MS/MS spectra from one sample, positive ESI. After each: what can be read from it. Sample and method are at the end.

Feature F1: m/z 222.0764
strong (>30%): 70.0654 [C4H8N+] 130.0651 [C9H8N+ (C2H4O4 lost)] 176.0706 [C10H10NO2+ (CH2O2 lost)]
medium (5-30%): 69.0702 [C5H9+] 72.0810 84.0809 84.9598 86.0965 116.0706 129.1022 132.0444 [C8H6NO+ (C3H6O3 lost)] 148.0756 [C9H10NO+ (C2H2O3 lost)] 158.0601 [C10H8NO+ (CH2O2 + H2O lost)] 176.9806 197.1032 199.9966 205.1338 214.1296 222.0765 [C11H12NO4+ (precursor)]
weak (<5%): 56.9658 114.0550 [C5H8NO2+] 115.0867 120.0808 [C8H10N+] 122.0965 [C8H12N+ (C3O4 lost)] 138.0553 [C7H8NO2+ (C4H4O2 lost)] 138.0666 154.9789 161.9581 176.1040 177.0742 205.0836
Call: Best ion formula, uncertain: C11H12NO4+. Retention 112 s.

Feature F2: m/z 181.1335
strong (>30%): 137.1073 [C8H13N2+ (C2H4O lost)] 163.1230 [C10H15N2+ (H2O lost)] 181.1335 [C10H17N2O+ (precursor)]
medium (5-30%): 56.9653 84.0809 [C5H10N+ (C5H7NO lost)] 86.0965 [C5H12N+ (C5H5NO lost)] 113.0359 136.1121 [C9H14N+ (CH3NO lost)] 164.1270 176.9807
weak (<5%): 69.0702 [C5H9+] 70.0654 72.0811 108.0445 111.9684 136.0759 [C8H10NO+ (C2H7N lost)] 154.0864 164.1068
Call: Ion formula C10H17N2O+; adduct and structure open. Retention 109 s.

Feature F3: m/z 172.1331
strong (>30%): 56.9652 70.0654 [C4H8N+] 84.0808 [C5H10N+ (C4H8O2 lost)] 84.9597 85.0648 [C5H9O+ (C4H9NO lost)] 86.0964 [C5H12N+ (C4H6O2 lost)] 88.0756 [C4H10NO+ (C5H8O lost)] 154.1225 [C9H16NO+ (H2O lost)] 172.1330 [C9H18NO2+ (precursor)]
medium (5-30%): 67.0545 [C5H7+] 69.0701 [C5H9+] 71.0494 [C4H7O+] 72.0447 [C3H6NO+] 72.0810 [C4H10N+] 86.0601 [C4H8NO+ (C5H10O lost)] 88.9526 89.0710 98.0600 [C5H8NO+ (C4H10O lost)] 98.0964 [C6H12N+ (C3H6O2 lost)] 100.0756 [C5H10NO+ (C4H8O lost)] 102.9701 112.0757 [C6H10NO+ (C3H8O lost)] 112.1120 [C7H14N+ (C2H4O2 lost)] 114.0913 [C6H12NO+ (C3H6O lost)] 116.0705 [C5H10NO2+ (C4H8 lost)] 122.0191 126.0913 [C7H12NO+ (C2H6O lost)] 126.1276 [C8H16N+ (CH2O2 lost)] 129.1020 130.0862 [C6H12NO2+ (C3H6 lost)] 131.1178 143.1177 144.0804 148.9770 150.0143 154.0860
Call: C9H18NO2+; most likely C9H17NO2 as [M+H]+. No structure assigned. Retention 113 s.

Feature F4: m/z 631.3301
strong (>30%): 70.0654 [C4H8N+] 159.1129 [C7H15N2O2+] 245.1131 [C10H17N2O5+]
medium (5-30%): 72.0811 [C4H10N+] 187.1077 [C8H15N2O3+] 201.1234 [C9H17N2O3+] 286.1765 [C13H24N3O4+] 346.1608 [C14H24N3O7+] 387.2245 [C17H31N4O6+]
weak (<5%): 148.0604 173.1293 [C8H17N2O2+] 199.1074 246.1163 369.2135
Call: C27H47N6O11+; most likely C27H46N6O11 as [M+H]+. No structure assigned. Retention 117 s.

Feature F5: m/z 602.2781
strong (>30%): 70.0654 [C4H8N+] 229.1546 [C11H21N2O3+]
medium (5-30%): 86.0965 [C5H12N+] 116.0706 [C5H10NO2+] 120.0807 [C8H10N+] 126.0549 [C6H8NO2+] 127.0867 [C6H11N2O+] 138.0548 [C7H8NO2+] 145.0609 [C5H9N2O3+] 155.0812 [C7H11N2O2+] 215.1390 [C10H19N2O3+] 263.1388 [C14H19N2O3+] 286.1761 [C13H24N3O4+]
weak (<5%): 60.0448 129.1022 187.1087
Call: Ion formula C24H40N7O11+; adduct and structure open. Retention 118 s.

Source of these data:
Organism or sample type: Homo sapiens
Mass spectrometer: Q Exactive
Study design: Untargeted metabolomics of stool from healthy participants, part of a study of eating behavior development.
Clinical group: healthy
Extract: ethanol-water (9:1)
Method: C18 RP-UHPLC, Q Exactive, positive mode
Material: stool
Title: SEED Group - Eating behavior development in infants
